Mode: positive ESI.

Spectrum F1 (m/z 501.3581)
259.1696 [2246] "C17H23O2+"; 273.1122 [784] "C16H17O4+"; 273.2216 [1484] "C19H29O+"; 287.1647 [830] "C18H23O3+"; 301.2142 [206]; 315.2325 [1189] "C21H31O2+ loss of C10H18O3"; 329.1751 [9999] "C20H25O4+ loss of C11H24O"; 385.2378 [4094] "C24H33O4+ loss of C7H16O"
ID: Tentative composition C31H49O5+. tR 22.0 min.

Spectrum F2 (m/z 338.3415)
69.0697 [5561] "C5H9+"; 71.0854 [3354] "C5H11+"; 81.0697 [4296] "C6H9+"; 83.0854 [8861] "C6H11+"; 95.0854 [6049] "C7H11+"; 97.0646 [2685] "C6H9O+"; 97.1010 [9999] "C7H13+"; 100.0755 [3838] "C5H10NO+";
109.1011 [4563] "C8H13+"; 111.0804 [3388] "C7H11O+"; 111.1167 [5336] "C8H15+"; 114.0913 [5551] "C6H12NO+"; 121.1012 [4548] "C9H13+"; 128.1071 [3484] "C7H14NO+"; 135.1169 [5595] "C10H15+"; 149.1326 [4465] "C11H17+ loss of C11H27NO";
303.3050 [3630] "C22H39+ loss of H2O + NH3"; 338.3420 [6264] "C22H44NO+ (precursor)"
ID: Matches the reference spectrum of FA 22:1 amide: C22H43NO, ion [M+H]+. tR 22.1 min.

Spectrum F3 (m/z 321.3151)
69.0696 [4765] "C5H9+"; 71.0854 [1163] "C5H11+"; 81.0697 [3674] "C6H9+"; 83.0853 [5786] "C6H11+"; 95.0853 [4804] "C7H11+"; 97.0646 [1194] "C6H9O+"; 97.1010 [5732] "C7H13+"; 107.0855 [1211] "C8H11+";
109.1010 [3867] "C8H13+"; 111.0803 [1315] "C7H11O+"; 111.1167 [3142] "C8H15+"; 121.1011 [2148] "C9H13+"; 123.1168 [2352] "C9H15+ loss of C13H26O"; 135.1168 [2895] "C10H15+ loss of C12H26O"; 149.1326 [2057] "C11H17+ loss of C11H24O"; 163.1479 [1105] "C12H19+ loss of C10H22O";
303.3047 [3349] "C22H39+ loss of H2O"; 321.3148 [9999] "C22H41O+ (precursor)"
ID: Ion formula C22H41O+; adduct and structure open. Class: Fatty Acyls. tR 22.2 min.

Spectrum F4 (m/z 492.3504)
57.0697 [1758] "C4H9+"; 59.9900 [450] "CH2NS+"; 100.0756 [477] "C5H10NO+"; 103.0391 [261]; 116.0528 [5771] "C5H10NS+"; 118.0865 [403] "C5H12NO2+"; 156.1384 [5190] "C9H18NO+"; 171.1386 [613] "C10H19O2+";
172.1155 [9999] "C9H18NS+"; 187.1125 [250]; 190.1255 [608] "C9H20NOS+"; 264.2697 [427]; 320.1675 [1368] "C18H26NO2S+ loss of C11H24O"; 338.1786 [5043] "C18H28NO3S+ loss of C11H22"; 376.2354 [300]; 380.2246 [483] "C21H34NO3S+ loss of C8H16";
394.2411 [2671] "C22H36NO3S+ loss of C7H14"; 436.2879 [629] "C25H42NO3S+ loss of C4H8"
ID: Ion formula C29H50NO3S+; adduct and structure open. tR 22.2 min.

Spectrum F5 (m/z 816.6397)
73.0915 [394]; 85.1007 [1772] "C6H13+"; 87.0437 [1141] "C4H7O2+"; 89.0594 [9999] "C4H9O2+"; 97.1011 [631] "C7H13+"; 111.1162 [743] "C8H15+"; 117.0905 [1133] "C6H13O2+"; 131.0698 [360];
133.0858 [4409] "C6H13O3+"; 177.1114 [1145] "C8H17O4+"; 184.0735 [342]; 185.9116 [352]; 189.0298 [374]; 368.0870 [341]; 417.6833 [359]; 577.2144 [373];
727.7211 [384]; 730.7241 [386]
ID: Likely formula C42H86O13 ([M+NH4]+, ion C42H90NO13+). Class: Organooxygen compounds. tR 22.3 min.
Possible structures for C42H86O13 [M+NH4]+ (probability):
- CCCCCCCCCCCCCCCCCCOCCOCCOCCOCCOCCOCCOCCOCCOCCOCCOCCOCCO (30%)
- something else (70%)

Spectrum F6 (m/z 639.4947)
78.0702 [676]; 112.0760 [429] "C6H10NO+"; 116.0345 [500] "C4H6NO3+"; 145.0608 [9999] "C5H9N2O3+"; 159.0767 [1357] "C6H11N2O3+"; 172.0510 [457]; 177.9450 [377]; 244.2835 [401];
267.9967 [357]; 305.8820 [402]; 310.2420 [836]; 318.3235 [419]; 381.2734 [1564] "C21H37N2O4+"; 445.5202 [428]; 504.6681 [460]
ID: Likely formula C36H66N2O7 ([M+H]+, ion C36H67N2O7+). Class: Carboxylic acids and derivatives. tR 22.8 min.
Possible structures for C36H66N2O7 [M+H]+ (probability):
- CC(C)CCCCCCCC=CCCC(=O)OC(CCCCCCCCCCC(C)C)CC(=O)NCC(=O)NC(CO)C(=O)O (50%)
- CCCCCC=CCCCCCCCC(=O)OC(CCCCCCCC)CCCCCCC(=O)NCC(=O)NC(CO)C(=O)O (14%)
- something else (36%)

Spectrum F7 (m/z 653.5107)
61.9260 [405]; 95.0858 [454] "C7H11+"; 116.0345 [961] "C4H6NO3+"; 145.0607 [9999] "C5H9N2O3+"; 149.1311 [371]; 159.0766 [2529] "C6H11N2O3+"; 182.0892 [499]; 197.2243 [405];
280.2666 [598]; 294.6915 [445]; 301.2437 [388]; 307.3774 [542]; 310.2409 [1285] "C21H30N2+•"; 353.8515 [421]; 386.7422 [396]; 395.2898 [1704] "C22H39N2O4+";
413.3072 [456]; 421.1031 [387]
ID: Likely formula C37H68N2O7 ([M+H]+, ion C37H69N2O7+). tR 23.2 min.
Possible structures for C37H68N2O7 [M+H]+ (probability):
- CC(C)CCCCCCCC=CCCC(=O)OC(CCCCCCCCCCCC(C)C)CC(=O)NCC(=O)NC(CO)C(=O)O (46%)
- CCCCCC=CCCCCCCCC(=O)OC(CCCCCCCC)CCCCCCCC(=O)NCC(=O)NC(CO)C(=O)O (9%)
- something else (45%)

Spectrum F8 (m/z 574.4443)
197.7744 [184]; 334.2353 [8935] "C18H33NNaO3+"; 335.2389 [265]; 346.2345 [526] "C19H33NNaO3+"; 348.2511 [1199] "C19H35NNaO3+"; 574.4435 [9999] "C33H61NNaO5+ (precursor)"
ID: Likely formula C33H61NO5 ([M+Na]+, ion C33H61NNaO5+). Class: Carboxylic acids and derivatives. tR 23.6 min.
Possible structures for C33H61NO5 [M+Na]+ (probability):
- CC(C)CCCCCCCC=CCCC(=O)OC(CCCCCCCCCCC(C)C)CC(=O)NCC(=O)O (24%)
- 2-[8-[(Z)-pentadec-9-enoyl]oxyhexadecanoylamino]acetic acid, CCCCCC=CCCCCCCCC(=O)OC(CCCCCCCC)CCCCCCC(=O)NCC(=O)O (13%)
- something else (63%)

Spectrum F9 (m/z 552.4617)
69.0696 [435] "C5H9+"; 81.0697 [449] "C6H9+"; 83.0852 [735] "C6H11+"; 90.0547 [9999] "C3H8NO2+"; 93.0700 [401] "C7H9+"; 95.0850 [446] "C7H11+"; 97.1009 [757] "C7H13+"; 107.0858 [409] "C8H11+";
109.1015 [278]; 111.1171 [247]; 121.1008 [1099] "C9H13+"; 123.1174 [247]; 135.1168 [1048] "C10H15+"; 149.1325 [359]; 219.2098 [515] "C16H27+"; 237.2212 [947] "C16H29O+";
266.2480 [889] "C17H32NO+"; 326.2681 [787] "C19H36NO3+"
ID: Ion formula C33H62NO5+; adduct and structure open. Class: Carboxylic acids and derivatives. tR 23.8 min.

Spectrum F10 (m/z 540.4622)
69.0695 [352]; 81.0696 [427] "C6H9+"; 83.0852 [707] "C6H11+"; 90.0547 [9999] "C3H8NO2+"; 95.0854 [369]; 97.1010 [475] "C7H13+"; 109.1012 [404] "C8H13+"; 111.1164 [445] "C8H15+";
121.1009 [1011] "C9H13+"; 123.1167 [425] "C9H15+"; 135.1164 [1027] "C10H15+"; 149.1324 [520] "C11H17+"; 205.1943 [681] "C15H25+"; 223.2049 [924] "C15H27O+"; 252.2323 [453] "C16H30NO+"; 280.2273 [233];
298.2386 [277]; 312.2535 [973] "C18H34NO3+"
ID: Ion formula C32H62NO5+; adduct and structure open. Class: Carboxylic acids and derivatives. tR 24.0 min.

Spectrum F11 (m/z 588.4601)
102.9774 [200]; 136.1750 [212]; 178.0631 [208]; 259.1662 [268]; 298.0933 [210]; 334.2375 [400]; 346.2392 [433]; 348.2511 [9999] "C19H35NNaO3+"
ID: Likely formula C34H63NO5 ([M+Na]+, ion C34H63NNaO5+). Class: Carboxylic acids and derivatives. tR 24.0 min.
Possible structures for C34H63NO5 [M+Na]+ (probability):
- CC(C)CCCCCCCC=CCCC(=O)OC(CCCCCCCCCCCC(C)C)CC(=O)NCC(=O)O (30%)
- CCCCCC=CCCCCCCCC(=O)OC(CCCCCCCC)CCCCCCCC(=O)NCC(=O)O (14%)
- 2-[9-[(Z)-tetradec-9-enoyl]oxyoctadecanoylamino]acetic acid, CCCCC=CCCCCCCCC(=O)OC(CCCCCCCCC)CCCCCCCC(=O)NCC(=O)O (3%)
- something else (53%)

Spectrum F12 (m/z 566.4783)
69.0698 [466] "C5H9+"; 81.0701 [770] "C6H9+"; 83.0857 [674] "C6H11+"; 90.0549 [9999] "C3H8NO2+"; 93.0701 [453] "C7H9+"; 95.0858 [547] "C7H11+"; 97.1013 [582] "C7H13+"; 107.0859 [438] "C8H11+";
109.1016 [419] "C8H13+"; 121.1014 [821] "C9H13+"; 123.1171 [549] "C9H15+"; 135.1165 [910] "C10H15+"; 149.1330 [768] "C11H17+"; 163.1487 [513] "C12H19+"; 219.2113 [579] "C16H27+"; 237.2217 [333];
266.2482 [1197] "C17H32NO+"; 326.2698 [1135] "C19H36NO3+"
ID: Ion formula C34H64NO5+; adduct and structure open. Class: Carboxylic acids and derivatives. tR 24.1 min.

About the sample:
Source given for the study: environmental samples
Acquired on: Q Exactive
Preparation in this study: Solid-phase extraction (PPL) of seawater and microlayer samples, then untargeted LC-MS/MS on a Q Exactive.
Run details: setting: seaspray mesocosm; extract: solid-phase extraction (PPL); material: total organic matter
Data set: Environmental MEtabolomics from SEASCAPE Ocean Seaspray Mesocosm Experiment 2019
